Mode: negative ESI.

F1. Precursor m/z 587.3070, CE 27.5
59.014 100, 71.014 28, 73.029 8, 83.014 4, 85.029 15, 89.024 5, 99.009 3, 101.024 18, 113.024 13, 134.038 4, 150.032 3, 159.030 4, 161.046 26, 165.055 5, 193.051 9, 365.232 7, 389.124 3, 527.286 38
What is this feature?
The ion is C29H47O12-.
Peak assignments: 193.051: C10H9O4- | 165.055: C9H9O3- | 161.046: C6H9O5- | 113.024: C5H5O3- | 101.024: C4H5O3- | 89.024: C3H5O3- | 85.029: C4H5O2- | 73.029: C3H5O2- | 71.014: C3H3O2- | 59.014: C2H3O2-

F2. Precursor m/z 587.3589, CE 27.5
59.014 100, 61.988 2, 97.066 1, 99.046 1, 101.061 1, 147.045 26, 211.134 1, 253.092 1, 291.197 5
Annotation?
Best ion formula, uncertain: C34H51O8-.
Peak assignments: 291.197: C18H27O3- | 147.045: C9H7O2- | 59.014: C2H3O2-

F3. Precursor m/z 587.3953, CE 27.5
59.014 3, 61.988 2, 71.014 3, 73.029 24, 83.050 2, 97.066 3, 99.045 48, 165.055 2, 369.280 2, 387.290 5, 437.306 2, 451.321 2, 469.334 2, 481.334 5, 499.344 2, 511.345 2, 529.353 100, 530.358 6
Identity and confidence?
Best ion formula, uncertain: C35H55O7-.
Peak assignments: 529.353: C32H49O6- | 481.334: C31H45O4- | 387.290: C25H39O3- | 99.045: C5H7O2- | 73.029: C3H5O2-

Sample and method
Source given for the study: Melia azedarach
Mass spectrometer: Q Exactive
Project: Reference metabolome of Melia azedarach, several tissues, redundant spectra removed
